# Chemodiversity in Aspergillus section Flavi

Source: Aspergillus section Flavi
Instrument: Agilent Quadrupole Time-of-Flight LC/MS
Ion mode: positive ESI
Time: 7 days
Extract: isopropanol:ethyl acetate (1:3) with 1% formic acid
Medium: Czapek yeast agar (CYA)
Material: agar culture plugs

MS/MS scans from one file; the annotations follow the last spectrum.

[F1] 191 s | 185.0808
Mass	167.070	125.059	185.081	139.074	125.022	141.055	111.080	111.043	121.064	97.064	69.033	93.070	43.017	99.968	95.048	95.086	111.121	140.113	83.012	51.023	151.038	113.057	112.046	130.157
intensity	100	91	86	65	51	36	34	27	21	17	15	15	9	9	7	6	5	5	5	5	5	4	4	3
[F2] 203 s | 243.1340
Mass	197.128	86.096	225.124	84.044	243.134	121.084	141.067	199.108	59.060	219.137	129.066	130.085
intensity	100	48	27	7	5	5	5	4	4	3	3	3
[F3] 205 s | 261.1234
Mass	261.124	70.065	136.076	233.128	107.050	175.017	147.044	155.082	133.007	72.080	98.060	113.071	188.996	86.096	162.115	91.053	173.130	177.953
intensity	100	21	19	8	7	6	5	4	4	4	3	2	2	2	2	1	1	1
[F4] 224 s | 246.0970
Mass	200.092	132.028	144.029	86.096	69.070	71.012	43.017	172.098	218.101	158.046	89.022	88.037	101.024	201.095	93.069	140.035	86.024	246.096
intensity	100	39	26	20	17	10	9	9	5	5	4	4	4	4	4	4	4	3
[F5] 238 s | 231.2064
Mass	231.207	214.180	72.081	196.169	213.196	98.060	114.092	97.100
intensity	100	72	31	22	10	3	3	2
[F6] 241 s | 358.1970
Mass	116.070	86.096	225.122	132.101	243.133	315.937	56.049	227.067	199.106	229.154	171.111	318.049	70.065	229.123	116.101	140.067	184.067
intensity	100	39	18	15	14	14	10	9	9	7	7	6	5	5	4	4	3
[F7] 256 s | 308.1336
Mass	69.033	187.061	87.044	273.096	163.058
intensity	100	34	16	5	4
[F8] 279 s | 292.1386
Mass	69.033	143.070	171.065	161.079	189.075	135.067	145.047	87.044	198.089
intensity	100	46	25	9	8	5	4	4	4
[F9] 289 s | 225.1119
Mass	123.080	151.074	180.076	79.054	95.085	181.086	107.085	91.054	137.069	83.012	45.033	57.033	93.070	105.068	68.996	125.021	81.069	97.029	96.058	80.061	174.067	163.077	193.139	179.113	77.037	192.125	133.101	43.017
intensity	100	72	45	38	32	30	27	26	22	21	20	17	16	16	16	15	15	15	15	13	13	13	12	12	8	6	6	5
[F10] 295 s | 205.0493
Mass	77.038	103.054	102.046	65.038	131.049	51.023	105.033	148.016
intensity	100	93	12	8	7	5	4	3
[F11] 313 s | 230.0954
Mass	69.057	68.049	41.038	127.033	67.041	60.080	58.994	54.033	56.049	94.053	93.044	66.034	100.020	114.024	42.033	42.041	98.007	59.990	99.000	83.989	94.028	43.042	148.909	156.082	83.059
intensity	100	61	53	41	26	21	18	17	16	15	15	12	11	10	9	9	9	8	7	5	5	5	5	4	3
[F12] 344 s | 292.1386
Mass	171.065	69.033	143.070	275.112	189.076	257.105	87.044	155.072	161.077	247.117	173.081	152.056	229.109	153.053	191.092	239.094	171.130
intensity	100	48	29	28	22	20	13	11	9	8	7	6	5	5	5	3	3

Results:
F1 (185.0808): C9H13O4+; most likely C9H12O4 as [M+H]+. No structure assigned.
Structure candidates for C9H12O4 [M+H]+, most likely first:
4-hydroxy-6-[(2S)-2-hydroxypropyl]-3-methylpyran-2-one, Cc1c(O)cc(CC(C)O)oc1=O 0.41
3-hydroxy-5-methyl-6-(2-hydroxypropyl)-2H-pyran-2-one, Cc1cc(O)c(=O)oc1CC(C)O 0.04
other 0.55
Annotated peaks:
43.017 C2H3O+
51.023 C4H3+
69.033 C4H5O+
83.012 C4H3O2+
93.070 C7H9+ (C2H4O4 lost)
95.048 C6H7O+ (C3H6O3 lost)
95.086 C7H11+ (C2H2O4 lost)
97.064 C6H9O+ (C3H4O3 lost)
111.080 C7H11O+ (C2H2O3 lost)
121.064 C8H9O+ (CH2O2 + H2O lost)
125.059 C7H9O2+ (C2H4O2 lost)
139.074 C8H11O2+ (CH2O2 lost)
141.055 C7H9O3+ (C2H4O lost)
151.038 C8H7O3+ (CH6O lost)
167.070 C9H11O3+ (H2O lost)
185.081 C9H13O4+ (precursor)
F2 (243.1340): C11H19N2O4+; most likely C11H18N2O4 as [M+H]+. No structure assigned. Likely class: Carboxylic acids and derivatives.
Structure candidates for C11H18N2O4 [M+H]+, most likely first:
3-(5-butan-2-yl-3,6-dioxopiperazin-2-yl)propanoic acid, CCC(C)C1NC(=O)C(CCC(=O)O)NC1=O 0.07
PyroglutamylIsoleucine, CCC(C)C(NC(=O)C1CCC(=O)N1)C(=O)O 0.06
Pyroglutamylleucine, CC(C)CC(NC(=O)C1CCC(=O)N1)C(=O)O 0.05
other 0.82
Annotated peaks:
84.044 C4H6NO+
86.096 C5H12N+
197.128 C10H17N2O2+ (CH2O2 lost)
199.108 C9H15N2O3+ (C2H4O lost)
225.124 C11H17N2O3+ (H2O lost)
243.134 C11H19N2O4+ (precursor)
F3 (261.1234): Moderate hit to cyclo(tyrosyl-prolyl), O=C1C(Cc2ccc(O)cc2)N=C(O)C2CCCN12; C14H16N2O3 as [M+H]+. The formula is firmer than the structure.
Annotated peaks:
70.065 C4H8N+
98.060 C5H8NO+
107.050 C7H7O+
113.071 C5H9N2O+
136.076 C8H10NO+
147.044 C9H7O2+
155.082 C7H11N2O2+
233.128 C13H17N2O2+ (CO lost)
261.124 C14H17N2O3+ (precursor)
F4 (246.0970): C10H16NO6+; most likely C10H15NO6 as [M+H]+. No structure assigned. Likely class: Carboxylic acids and derivatives.
Structure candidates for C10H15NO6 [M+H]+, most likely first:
CC(C)CC(NC(=O)C1OC1C(=O)O)C(=O)O 0.12
CCC(C)C(NC(=O)C1OC1C(=O)O)C(=O)O (in silico) 0.09
other 0.79
Annotated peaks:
43.017 C2H3O+
69.070 C5H9+
71.012 C3H3O2+
86.096 C5H12N+
101.024 C4H5O3+
132.028 C4H6NO4+
144.029 C5H6NO4+
200.092 C9H14NO4+ (CH2O2 lost)
218.101 C9H16NO5+ (CO lost)
246.096 C10H16NO6+ (precursor)
F5 (231.2064): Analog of 3-hydroxylauroyl putrescine (CCCCCCCCCC(O)CC(=O)NCCCCN); mass difference -56.0626, -C4H8. That gives C12H26N2O2 ([M+H]+). Suggests C4H8 fewer (shorter chain).
Annotated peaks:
72.081 C4H10N+
97.100 C7H13+
98.060 C5H8NO+
114.092 C6H12NO+
196.169 C12H22NO+ (H2O + NH3 lost)
213.196 C12H25N2O+ (H2O lost)
214.180 C12H24NO2+ (NH3 lost)
231.207 C12H27N2O2+ (precursor)
F6 (358.1970): C16H28N3O6+; most likely C16H27N3O6 as [M+H]+. No structure assigned. Likely class: Carboxylic acids and derivatives.
Structure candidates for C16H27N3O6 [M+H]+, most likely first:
CCC(C)C(NC(=O)C(CO)NC(C)=O)C(=O)N1CCCC1C(=O)O (in silico) 0.12
other 0.88
Annotated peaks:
56.049 C3H6N+
70.065 C4H8N+
86.096 C5H12N+
116.070 C5H10NO2+
132.101 C6H14NO2+
225.122 C11H17N2O3+
229.154 C11H21N2O3+
243.133 C11H19N2O4+
F7 (308.1336): C12H22NO8+; most likely C12H18O8 as [M+NH4]+. No structure assigned. Likely class: Carboxylic acids and derivatives.
Structure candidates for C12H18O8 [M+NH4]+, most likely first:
CC(CC(=O)O)OC(=O)CCC(=O)OC(C)CC(=O)O 0.24
other 0.76
Annotated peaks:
69.033 C4H5O+
87.044 C4H7O2+
187.061 C8H11O5+
273.096 C12H17O7+ (H2O + NH3 lost)
F8 (292.1386): C12H22NO7+; most likely C12H18O7 as [M+NH4]+. No structure assigned.
Annotated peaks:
69.033 C4H5O+
87.044 C4H7O2+
143.070 C7H11O3+
171.065 C8H11O4+
189.075 C8H13O5+
F9 (225.1119): Composition C12H17O4+; not identified further.
Structure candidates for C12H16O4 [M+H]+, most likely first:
C=C1C(=O)OC2C(OC(=O)CC)CCCC12 0.19
C=C1CC2(C(=O)OCC)C(=O)OCC2C1C 0.06
CCOC(=O)C1C(C)C=CC2C(=O)OCC21 0.06
other 0.69
Annotated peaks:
45.033 C2H5O+
57.033 C3H5O+
79.054 C6H7+
81.069 C6H9+
83.012 C4H3O2+
91.054 C7H7+
93.070 C7H9+
95.085 C7H11+
97.029 C5H5O2+
107.085 C8H11+
123.080 C8H11O+
133.101 C10H13+ (C2H4O4 lost)
174.067 C11H10O2+•
181.086 C10H13O3+ (C2H4O lost)
F10 (205.0493): Composition C11H9O4+; not identified further.
Annotated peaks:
51.023 C4H3+
65.038 C5H5+
77.038 C6H5+
102.046 C8H6+•
103.054 C8H7+
131.049 C9H7O+ (C2H2O3 lost)
F11 (230.0954): Composition C9H16N3O2S+; not identified further. Likely class: Carboxylic acids and derivatives.
Annotated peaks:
41.038 C3H5+
42.033 C2H4N+
54.033 C3H4N+
56.049 C3H6N+
58.994 C2H3S+
59.990 CH2NS+
60.080 C3H10N+
66.034 C4H4N+
68.049 C4H6N+
93.044 C5H5N2+
94.028 C5H4NO+
94.053 C5H6N2+•
127.033 C5H7N2S+
F12 (292.1386): C12H22NO7+; most likely C12H18O7 as [M+NH4]+. No structure assigned.
Annotated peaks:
69.033 C4H5O+
87.044 C4H7O2+
143.070 C7H11O3+
152.056 C4H10NO5+
171.065 C8H11O4+
173.081 C8H13O4+
189.076 C8H13O5+
191.092 C8H15O5+
247.117 C11H19O6+ (CH3NO lost)
275.112 C12H19O7+ (NH3 lost)
